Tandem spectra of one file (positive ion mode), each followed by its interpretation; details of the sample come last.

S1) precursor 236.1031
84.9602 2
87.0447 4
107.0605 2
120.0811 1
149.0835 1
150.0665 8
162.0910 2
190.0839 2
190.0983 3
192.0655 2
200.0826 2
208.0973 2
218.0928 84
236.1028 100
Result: Likely formula C11H13N3O3 ([M+H]+, ion C11H14N3O3+). Likely class: Carboxylic acids and derivatives. Retention time: 44 s.
Peak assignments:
236.1028 = precursor
218.0928 = C11H12N3O2+ (loss of H2O)
190.0983 = C10H12N3O+ (loss of CH2O2)
150.0665 = C7H8N3O+ (loss of C4H6O2)
87.0447 = C4H7O2+

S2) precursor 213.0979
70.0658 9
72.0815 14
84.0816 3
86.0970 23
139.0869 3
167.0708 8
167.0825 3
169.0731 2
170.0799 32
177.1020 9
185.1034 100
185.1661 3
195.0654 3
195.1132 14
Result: Likely formula C8H12N4O3 ([M+H]+, ion C8H13N4O3+). Likely class: Diazines. Retention time: 35 s.
Structure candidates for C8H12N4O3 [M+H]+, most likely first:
CN(C=O)c1c(N)n(C)c(=O)n(C)c1=O (42%)
COc1nc(N)nc(OC)c1N(C)C=O (in silico) (3%)
none of these (55%)
Peak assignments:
185.1034 = C7H13N4O2+ (loss of CO)
170.0799 = C6H10N4O2+•
86.0970 = C5H12N+
72.0815 = C4H10N+
70.0658 = C4H8N+

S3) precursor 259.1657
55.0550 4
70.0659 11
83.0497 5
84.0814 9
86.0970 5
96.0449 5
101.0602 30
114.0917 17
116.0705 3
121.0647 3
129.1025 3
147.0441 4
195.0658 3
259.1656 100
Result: The ion is C12H23N2O4+. Retention time: 36 s.
Peak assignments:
259.1656 = precursor
129.1025 = C6H13N2O+
121.0647 = C8H9O+
116.0705 = C5H10NO2+
114.0917 = C6H12NO+
101.0602 = C5H9O2+
96.0449 = C5H6NO+
86.0970 = C5H12N+
84.0814 = C5H10N+
83.0497 = C5H7O+
70.0659 = C4H8N+
55.0550 = C4H7+

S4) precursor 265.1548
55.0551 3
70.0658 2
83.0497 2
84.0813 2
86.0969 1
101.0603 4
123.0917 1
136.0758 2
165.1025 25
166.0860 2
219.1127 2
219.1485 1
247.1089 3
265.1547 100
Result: The ion is C14H21N2O3+. Retention time: 38 s.
Peak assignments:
265.1547 = precursor
219.1127 = C12H15N2O2+ (loss of C2H6O)
166.0860 = C9H12NO2+ (loss of C5H9NO)
165.1025 = C9H13N2O+
136.0758 = C8H10NO+
123.0917 = C7H11N2+
101.0603 = C5H9O2+
86.0969 = C5H12N+
84.0813 = C5H10N+
83.0497 = C5H7O+
70.0658 = C4H8N+
55.0551 = C4H7+

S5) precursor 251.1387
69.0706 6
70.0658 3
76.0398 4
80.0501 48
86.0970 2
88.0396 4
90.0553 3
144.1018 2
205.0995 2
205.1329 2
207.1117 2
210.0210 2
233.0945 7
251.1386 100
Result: The ion is C13H19N2O3+. Retention time: 41 s.
Structure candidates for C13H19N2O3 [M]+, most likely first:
O=C(O)CNC(=O)CCCCC[n+]1ccccc1 (in silico) (17%)
none of these (83%)
Peak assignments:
251.1386 = precursor
144.1018 = C7H14NO2+
90.0553 = C3H8NO2+
88.0396 = C3H6NO2+
86.0970 = C5H12N+
80.0501 = C5H6N+
76.0398 = C2H6NO2+
70.0658 = C4H8N+
69.0706 = C5H9+

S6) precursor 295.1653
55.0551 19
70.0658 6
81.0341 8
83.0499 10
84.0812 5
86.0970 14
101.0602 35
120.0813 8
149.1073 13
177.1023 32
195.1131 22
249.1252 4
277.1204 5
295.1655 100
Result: The ion is C15H23N2O4+. Retention time: 60 s.
Peak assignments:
295.1655 = precursor
195.1131 = C10H15N2O2+
177.1023 = C10H13N2O+
149.1073 = C9H13N2+
120.0813 = C8H10N+
101.0602 = C5H9O2+
86.0970 = C5H12N+
84.0812 = C5H10N+
83.0499 = C5H7O+
81.0341 = C5H5O+
70.0658 = C4H8N+
55.0551 = C4H7+

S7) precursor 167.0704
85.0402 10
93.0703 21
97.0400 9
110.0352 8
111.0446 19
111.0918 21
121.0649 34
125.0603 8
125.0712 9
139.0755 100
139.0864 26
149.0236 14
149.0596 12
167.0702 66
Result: The ion is C9H11O3+. Retention time: 51 s.
Peak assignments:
167.0702 = precursor
149.0596 = C9H9O2+ (loss of H2O)
139.0755 = C8H11O2+ (loss of CO)
125.0603 = C7H9O2+ (loss of C2H2O)
121.0649 = C8H9O+ (loss of CH2O2)
111.0446 = C6H7O2+ (loss of C3H4O)
93.0703 = C7H9+ (loss of C2H2O3)

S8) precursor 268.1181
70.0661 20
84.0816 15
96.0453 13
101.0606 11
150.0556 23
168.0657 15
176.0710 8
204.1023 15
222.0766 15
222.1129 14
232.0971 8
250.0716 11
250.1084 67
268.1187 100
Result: Likely formula C13H17NO5 ([M+H]+, ion C13H18NO5+). Retention time: 42 s.
Peak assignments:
268.1187 = precursor
250.1084 = C13H16NO4+ (loss of H2O)
232.0971 = C13H14NO3+ (loss of 2 H2O)
222.1129 = C12H16NO3+ (loss of CH2O2)
222.0766 = C11H12NO4+ (loss of C2H6O)
204.1023 = C12H14NO2+ (loss of CH2O2 + H2O)
176.0710 = C10H10NO2+ (loss of C3H8O3)
168.0657 = C8H10NO3+
150.0556 = C8H8NO2+
101.0606 = C5H9O2+
96.0453 = C5H6NO+
84.0816 = C5H10N+
70.0661 = C4H8N+

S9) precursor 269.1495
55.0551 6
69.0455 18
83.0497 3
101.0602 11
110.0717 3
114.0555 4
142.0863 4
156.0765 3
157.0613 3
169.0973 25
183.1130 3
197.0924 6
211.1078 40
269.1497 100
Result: Tentative composition C13H21N2O4+. Retention time: 28 s.
Peak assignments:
269.1497 = precursor
211.1078 = C10H15N2O3+ (loss of C3H6O)
197.0924 = C9H13N2O3+ (loss of C4H8O)
183.1130 = C9H15N2O2+ (loss of C4H6O2)
169.0973 = C8H13N2O2+
157.0613 = C6H9N2O3+
142.0863 = C7H12NO2+
114.0555 = C5H8NO2+
101.0602 = C5H9O2+
83.0497 = C5H7O+
69.0455 = C3H5N2+
55.0551 = C4H7+

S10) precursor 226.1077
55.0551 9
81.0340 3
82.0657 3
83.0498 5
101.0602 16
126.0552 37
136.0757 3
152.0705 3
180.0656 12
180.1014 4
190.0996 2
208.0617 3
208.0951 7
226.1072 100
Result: Likely formula C11H15NO4 ([M+H]+, ion C11H16NO4+). Retention time: 37 s.
Structure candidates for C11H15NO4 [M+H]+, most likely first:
5-(3-hydroxy-2-methyl-4-oxo-1-pyridinyl)pentanoic acid, Cc1c(O)c(=O)ccn1CCCCC(=O)O (4%)
Cc1cc(O)cc(=O)n1CCCCC(=O)O (in silico) (4%)
4-(3,4-dimethyl-2,5-dioxopyrrol-1-yl)pentanoic acid, CC1=C(C)C(=O)N(C(C)CCC(=O)O)C1=O (3%)
none of these (89%)
Peak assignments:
226.1072 = precursor
180.1014 = C10H14NO2+ (loss of CH2O2)
180.0656 = C9H10NO3+ (loss of C2H6O)
152.0705 = C8H10NO2+ (loss of C3H6O2)
136.0757 = C8H10NO+ (loss of C3H6O3)
126.0552 = C6H8NO2+
101.0602 = C5H9O2+
83.0498 = C5H7O+
82.0657 = C5H8N+
81.0340 = C5H5O+
55.0551 = C4H7+

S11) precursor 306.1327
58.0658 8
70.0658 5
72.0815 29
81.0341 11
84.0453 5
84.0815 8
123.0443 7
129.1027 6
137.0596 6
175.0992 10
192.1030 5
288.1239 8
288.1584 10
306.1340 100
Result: Best formula C16H19NO5 as [M+H]+; not identified further. Retention time: 48 s.
Peak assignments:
306.1340 = precursor
288.1239 = C16H18NO4+ (loss of H2O)
192.1030 = C11H14NO2+
175.0992 = C11H13NO+•
137.0596 = C8H9O2+
123.0443 = C7H7O2+
84.0815 = C5H10N+
84.0453 = C4H6NO+
81.0341 = C5H5O+
72.0815 = C4H10N+
70.0658 = C4H8N+
58.0658 = C3H8N+

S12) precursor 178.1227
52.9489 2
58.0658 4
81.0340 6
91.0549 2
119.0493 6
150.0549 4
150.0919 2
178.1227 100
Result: Likely formula C11H15NO ([M+H]+, ion C11H16NO+). Retention time: 47 s.
Peak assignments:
178.1227 = precursor
150.0919 = C9H12NO+ (loss of C2H4)
119.0493 = C8H7O+ (loss of C3H9N)
91.0549 = C7H7+ (loss of C4H9NO)
81.0340 = C5H5O+ (loss of C6H11N)
58.0658 = C3H8N+

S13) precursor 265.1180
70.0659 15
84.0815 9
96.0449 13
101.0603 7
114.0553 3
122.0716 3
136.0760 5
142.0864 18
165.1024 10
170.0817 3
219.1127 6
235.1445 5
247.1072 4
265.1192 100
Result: Likely formula C13H16N2O4 ([M+H]+, ion C13H17N2O4+). Retention time: 26 s.
Peak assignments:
265.1192 = precursor
247.1072 = C13H15N2O3+ (loss of H2O)
219.1127 = C12H15N2O2+ (loss of CH2O2)
170.0817 = C8H12NO3+ (loss of C5H5NO)
165.1024 = C9H13N2O+
142.0864 = C7H12NO2+
136.0760 = C8H10NO+
114.0553 = C5H8NO2+
101.0603 = C5H9O2+
96.0449 = C5H6NO+
84.0815 = C5H10N+
70.0659 = C4H8N+

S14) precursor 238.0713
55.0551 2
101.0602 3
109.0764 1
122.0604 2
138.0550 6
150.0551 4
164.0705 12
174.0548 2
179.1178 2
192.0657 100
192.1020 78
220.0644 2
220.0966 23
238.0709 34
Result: Likely formula C11H11NO5 ([M+H]+, ion C11H12NO5+). Retention time: 38 s.
Peak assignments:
238.0709 = precursor
192.0657 = C10H10NO3+ (loss of CH2O2)
164.0705 = C9H10NO2+ (loss of C2H2O3)
138.0550 = C7H8NO2+

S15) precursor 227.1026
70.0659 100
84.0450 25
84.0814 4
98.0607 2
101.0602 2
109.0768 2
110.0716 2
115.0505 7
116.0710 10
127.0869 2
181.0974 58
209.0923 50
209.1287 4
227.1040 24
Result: The ion is C10H15N2O4+. Retention time: 29 s.
Peak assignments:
227.1040 = precursor
209.0923 = C10H13N2O3+ (loss of H2O)
181.0974 = C9H13N2O2+ (loss of CH2O2)
116.0710 = C5H10NO2+
115.0505 = C4H7N2O2+
84.0450 = C4H6NO+
70.0659 = C4H8N+

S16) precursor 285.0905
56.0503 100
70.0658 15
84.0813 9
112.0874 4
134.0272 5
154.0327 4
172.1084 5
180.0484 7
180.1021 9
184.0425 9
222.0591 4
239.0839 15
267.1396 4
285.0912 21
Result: Likely formula C12H16N2O4S ([M+H]+, ion C12H17N2O4S+). Likely class: Carboxylic acids and derivatives. Retention time: 34 s.
Structure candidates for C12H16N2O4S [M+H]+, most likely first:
CC(=O)Nc1ccc(O)c(SCCC(N)C(=O)O)c1 (in silico) (22%)
none of these (78%)
Peak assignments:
285.0912 = precursor
222.0591 = C11H12NO2S+ (loss of CH5NO2)
184.0425 = C8H10NO2S+
180.1021 = C10H14NO2+
180.0484 = C9H10NOS+
154.0327 = C7H8NOS+
134.0272 = C4H8NO2S+
84.0813 = C5H10N+
70.0658 = C4H8N+
56.0503 = C3H6N+

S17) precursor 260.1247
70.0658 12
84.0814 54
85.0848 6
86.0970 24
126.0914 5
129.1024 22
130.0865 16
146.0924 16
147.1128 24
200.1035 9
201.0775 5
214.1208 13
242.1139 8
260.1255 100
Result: Likely formula C10H17N3O5 ([M+H]+, ion C10H18N3O5+). Likely class: Carboxylic acids and derivatives. Retention time: 23 s.
Peak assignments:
260.1255 = precursor
242.1139 = C10H16N3O4+ (loss of H2O)
200.1035 = C8H14N3O3+ (loss of C2H4O2)
147.1128 = C6H15N2O2+
146.0924 = C5H12N3O2+
130.0865 = C6H12NO2+
129.1024 = C6H13N2O+
126.0914 = C7H12NO+
86.0970 = C5H12N+
84.0814 = C5H10N+
70.0658 = C4H8N+

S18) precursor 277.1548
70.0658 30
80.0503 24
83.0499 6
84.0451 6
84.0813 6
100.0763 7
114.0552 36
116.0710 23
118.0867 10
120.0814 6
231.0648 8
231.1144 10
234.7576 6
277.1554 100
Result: Tentative composition C15H21N2O3+. Retention time: 53 s.
Structure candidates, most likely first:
O=C(O)C1CCCN1C(=O)CCCC[n+]1ccccc1 as [M]+ (27%)
O=C(O)C1CCCN1C(=O)CNCCc1ccccc1 as [M+H]+ (6%)
none of these (67%)
Peak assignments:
277.1554 = precursor
120.0814 = C8H10N+
118.0867 = C5H12NO2+
116.0710 = C5H10NO2+
114.0552 = C5H8NO2+
100.0763 = C5H10NO+
84.0813 = C5H10N+
84.0451 = C4H6NO+
83.0499 = C5H7O+
80.0503 = C5H6N+
70.0658 = C4H8N+

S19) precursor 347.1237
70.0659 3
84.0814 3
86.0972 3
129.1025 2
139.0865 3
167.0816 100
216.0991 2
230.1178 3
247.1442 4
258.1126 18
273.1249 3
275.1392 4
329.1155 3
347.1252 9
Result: Likely formula C17H18N2O6 ([M+H]+, ion C17H19N2O6+). Retention time: 42 s.
Peak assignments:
347.1252 = precursor
258.1126 = C15H16NO3+ (loss of C2H3NO3)
167.0816 = C8H11N2O2+

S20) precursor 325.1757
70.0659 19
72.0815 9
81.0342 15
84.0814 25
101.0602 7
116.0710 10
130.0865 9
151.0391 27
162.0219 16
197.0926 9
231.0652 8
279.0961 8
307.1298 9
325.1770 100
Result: Tentative composition C16H25N2O5+. Retention time: 35 s.
Peak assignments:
325.1770 = precursor
197.0926 = C9H13N2O3+
151.0391 = C8H7O3+
130.0865 = C6H12NO2+
116.0710 = C5H10NO2+
101.0602 = C5H9O2+
84.0814 = C5H10N+
81.0342 = C5H5O+
72.0815 = C4H10N+
70.0659 = C4H8N+

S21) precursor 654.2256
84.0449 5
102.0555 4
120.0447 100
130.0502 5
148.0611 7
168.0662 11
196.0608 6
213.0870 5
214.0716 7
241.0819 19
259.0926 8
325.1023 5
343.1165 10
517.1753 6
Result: Likely formula C27H35N5O14 ([M+H]+, ion C27H36N5O14+). Likely class: Carboxylic acids and derivatives. Retention time: 32 s.
Structure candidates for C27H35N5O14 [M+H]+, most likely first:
Nc1ccc(C(=O)NC(CCC(=O)NC(CCC(=O)NC(CCC(=O)NC(CCC(=O)O)C(=O)O)C(=O)O)C(=O)O)C(=O)O)cc1 (in silico) (22%)
none of these (78%)
Peak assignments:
343.1165 = C17H17N3O5+•
259.0926 = C10H15N2O6+
241.0819 = C10H13N2O5+
214.0716 = C9H12NO5+
213.0870 = C9H13N2O4+
196.0608 = C9H10NO4+
168.0662 = C8H10NO3+
148.0611 = C5H10NO4+
130.0502 = C5H8NO3+
120.0447 = C7H6NO+
102.0555 = C4H8NO2+
84.0449 = C4H6NO+

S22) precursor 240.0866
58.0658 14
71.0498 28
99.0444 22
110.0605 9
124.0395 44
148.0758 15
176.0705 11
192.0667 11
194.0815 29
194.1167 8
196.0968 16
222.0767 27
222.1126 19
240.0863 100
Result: The ion is C11H14NO5+. Retention time: 53 s.
Peak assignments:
240.0863 = precursor
222.0767 = C11H12NO4+ (loss of H2O)
196.0968 = C10H14NO3+ (loss of CO2)
194.0815 = C10H12NO3+ (loss of CH2O2)
192.0667 = C10H10NO3+ (loss of CH4O2)
176.0705 = C10H10NO2+ (loss of CH2O2 + H2O)
148.0758 = C9H10NO+ (loss of C2H4O4)
124.0395 = C6H6NO2+
110.0605 = C6H8NO+
99.0444 = C5H7O2+
71.0498 = C4H7O+
58.0658 = C3H8N+

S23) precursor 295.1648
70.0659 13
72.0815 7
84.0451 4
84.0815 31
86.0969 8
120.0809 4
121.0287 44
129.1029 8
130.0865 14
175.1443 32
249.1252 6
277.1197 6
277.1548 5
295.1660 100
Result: The ion is C15H23N2O4+. Retention time: 29 s.
Peak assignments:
295.1660 = precursor
277.1548 = C15H21N2O3+ (loss of H2O)
175.1443 = C8H19N2O2+
130.0865 = C6H12NO2+
129.1029 = C6H13N2O+
121.0287 = C7H5O2+
120.0809 = C8H10N+
86.0969 = C5H12N+
84.0815 = C5H10N+
84.0451 = C4H6NO+
72.0815 = C4H10N+
70.0659 = C4H8N+

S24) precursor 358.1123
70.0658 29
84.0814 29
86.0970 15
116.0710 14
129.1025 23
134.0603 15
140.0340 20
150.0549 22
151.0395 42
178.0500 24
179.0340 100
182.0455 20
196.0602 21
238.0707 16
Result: The ion is C15H20NO9+. Likely class: Carboxylic acids and derivatives. Retention time: 33 s.
Peak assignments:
238.0707 = C11H12NO5+
196.0602 = C9H10NO4+
182.0455 = C8H8NO4+
179.0340 = C9H7O4+
178.0500 = C9H8NO3+
151.0395 = C8H7O3+
150.0549 = C8H8NO2+
140.0340 = C6H6NO3+
134.0603 = C8H8NO+
116.0710 = C5H10NO2+
86.0970 = C5H12N+
84.0814 = C5H10N+
70.0658 = C4H8N+

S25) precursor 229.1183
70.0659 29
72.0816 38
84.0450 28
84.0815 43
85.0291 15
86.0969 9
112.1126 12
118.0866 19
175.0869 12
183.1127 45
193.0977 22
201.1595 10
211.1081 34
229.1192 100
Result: The ion is C10H17N2O4+. Likely class: Carboxylic acids and derivatives. Retention time: 26 s.
Peak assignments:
229.1192 = precursor
211.1081 = C10H15N2O3+ (loss of H2O)
193.0977 = C10H13N2O2+ (loss of 2 H2O)
183.1127 = C9H15N2O2+ (loss of CH2O2)
175.0869 = C10H11N2O+ (loss of 3 H2O)
118.0866 = C5H12NO2+
112.1126 = C7H14N+
86.0969 = C5H12N+
85.0291 = C4H5O2+
84.0815 = C5H10N+
84.0450 = C4H6NO+
72.0816 = C4H10N+
70.0659 = C4H8N+

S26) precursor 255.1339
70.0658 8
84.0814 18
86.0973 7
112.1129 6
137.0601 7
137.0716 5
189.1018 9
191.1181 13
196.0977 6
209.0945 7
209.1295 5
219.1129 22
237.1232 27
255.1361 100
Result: Tentative composition C12H19N2O4+. Retention time: 33 s.
Peak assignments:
255.1361 = precursor
237.1232 = C12H17N2O3+ (loss of H2O)
219.1129 = C12H15N2O2+ (loss of 2 H2O)
209.1295 = C11H17N2O2+ (loss of CH2O2)
196.0977 = C10H14NO3+ (loss of C2H5NO)
191.1181 = C11H15N2O+ (loss of CH2O2 + H2O)
189.1018 = C11H13N2O+ (loss of CH6O3)
137.0716 = C7H9N2O+
137.0601 = C8H9O2+
112.1129 = C7H14N+
86.0973 = C5H12N+
84.0814 = C5H10N+
70.0658 = C4H8N+

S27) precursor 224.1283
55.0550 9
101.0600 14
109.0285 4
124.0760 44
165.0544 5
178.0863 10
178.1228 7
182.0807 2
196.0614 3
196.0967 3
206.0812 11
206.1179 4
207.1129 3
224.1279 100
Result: The ion is C12H18NO3+. Retention time: 55 s.
Peak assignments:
224.1279 = precursor
206.1179 = C12H16NO2+ (loss of H2O)
196.0967 = C10H14NO3+ (loss of C2H4)
182.0807 = C9H12NO3+ (loss of C3H6)
178.1228 = C11H16NO+ (loss of CH2O2)
178.0863 = C10H12NO2+ (loss of C2H6O)
165.0544 = C9H9O3+ (loss of C3H9N)
124.0760 = C7H10NO+
109.0285 = C6H5O2+
101.0600 = C5H9O2+
55.0550 = C4H7+

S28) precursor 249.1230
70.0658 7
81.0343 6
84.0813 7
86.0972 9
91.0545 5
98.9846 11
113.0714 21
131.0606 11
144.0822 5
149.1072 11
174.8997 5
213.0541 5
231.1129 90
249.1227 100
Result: Likely formula C13H16N2O3 ([M+H]+, ion C13H17N2O3+). Retention time: 59 s.
Peak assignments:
249.1227 = precursor
231.1129 = C13H15N2O2+ (loss of H2O)
149.1072 = C9H13N2+
131.0606 = C8H7N2+
113.0714 = C5H9N2O+
91.0545 = C7H7+
86.0972 = C5H12N+
84.0813 = C5H10N+
81.0343 = C5H5O+
70.0658 = C4H8N+

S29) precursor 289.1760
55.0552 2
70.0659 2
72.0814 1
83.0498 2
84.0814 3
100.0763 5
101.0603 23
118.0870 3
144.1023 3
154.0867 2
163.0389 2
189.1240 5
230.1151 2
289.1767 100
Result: Tentative composition C13H25N2O5+. Retention time: 38 s.
Peak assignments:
289.1767 = precursor
189.1240 = C8H17N2O3+
154.0867 = C8H12NO2+
144.1023 = C7H14NO2+
118.0870 = C5H12NO2+
101.0603 = C5H9O2+
100.0763 = C5H10NO+
84.0814 = C5H10N+
83.0498 = C5H7O+
72.0814 = C4H10N+
70.0659 = C4H8N+
55.0552 = C4H7+

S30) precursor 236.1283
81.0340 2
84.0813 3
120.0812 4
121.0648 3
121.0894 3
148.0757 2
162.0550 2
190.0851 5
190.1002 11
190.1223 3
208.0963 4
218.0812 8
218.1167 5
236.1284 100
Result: The ion is C13H18NO3+. Retention time: 31 s.
Peak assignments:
236.1284 = precursor
208.0963 = C11H14NO3+ (loss of C2H4)
190.1223 = C12H16NO+ (loss of CH2O2)
190.1002 = C12H14O2+•
162.0550 = C9H8NO2+ (loss of C4H10O)
148.0757 = C9H10NO+ (loss of C4H8O2)
121.0894 = C8H11N+•
121.0648 = C8H9O+
120.0812 = C8H10N+
84.0813 = C5H10N+
81.0340 = C5H5O+

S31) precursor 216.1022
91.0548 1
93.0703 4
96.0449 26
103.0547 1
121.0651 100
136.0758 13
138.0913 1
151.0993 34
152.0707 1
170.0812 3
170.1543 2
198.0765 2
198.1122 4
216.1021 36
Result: Tentative composition C13H14NO2+. Retention time: 41 s.
Structure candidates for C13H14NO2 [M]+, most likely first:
Oc1ccc(CC[n+]2cccc(O)c2)cc1 (in silico) (16%)
none of these (84%)
Peak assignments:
216.1021 = precursor
136.0758 = C8H10NO+ (loss of C5H4O)
121.0651 = C8H9O+ (loss of C5H5NO)
96.0449 = C5H6NO+
93.0703 = C7H9+

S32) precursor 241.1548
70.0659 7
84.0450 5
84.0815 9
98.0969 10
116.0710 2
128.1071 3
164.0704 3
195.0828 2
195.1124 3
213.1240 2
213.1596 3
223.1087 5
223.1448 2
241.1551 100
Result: Tentative composition C12H21N2O3+. Retention time: 24 s.
Peak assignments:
241.1551 = precursor
223.1448 = C12H19N2O2+ (loss of H2O)
213.1596 = C11H21N2O2+ (loss of CO)
213.1240 = C10H17N2O3+ (loss of C2H4)
195.1124 = C10H15N2O2+ (loss of C2H6O)
164.0704 = C9H10NO2+ (loss of C3H11NO)
128.1071 = C7H14NO+
116.0710 = C5H10NO2+
98.0969 = C6H12N+
84.0815 = C5H10N+
84.0450 = C4H6NO+
70.0659 = C4H8N+

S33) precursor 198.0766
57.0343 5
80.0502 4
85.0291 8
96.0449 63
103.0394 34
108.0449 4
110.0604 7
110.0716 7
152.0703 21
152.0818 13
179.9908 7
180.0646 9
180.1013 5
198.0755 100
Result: The ion is C9H12NO4+. Retention time: 21 s.
Structure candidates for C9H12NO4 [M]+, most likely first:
O=C(O)C(O)CC[n+]1cccc(O)c1 (in silico) (13%)
none of these (87%)
Peak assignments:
198.0755 = precursor
152.0703 = C8H10NO2+ (loss of CH2O2)
110.0604 = C6H8NO+ (loss of C3H4O3)
108.0449 = C6H6NO+ (loss of C3H6O3)
103.0394 = C4H7O3+ (loss of C5H5NO)
96.0449 = C5H6NO+
85.0291 = C4H5O2+
80.0502 = C5H6N+
57.0343 = C3H5O+

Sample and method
Organism: Homo sapiens
MS platform: Q Exactive
Study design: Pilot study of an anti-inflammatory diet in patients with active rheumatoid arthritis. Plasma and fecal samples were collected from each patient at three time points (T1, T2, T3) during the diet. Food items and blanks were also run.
Clinical group: rheumatoid arthritis
Method: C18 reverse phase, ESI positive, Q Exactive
Treatment: anti-inflammatory diet
Material: feces
Extract: methanol-water (1:1)
Time: visit T1
Title: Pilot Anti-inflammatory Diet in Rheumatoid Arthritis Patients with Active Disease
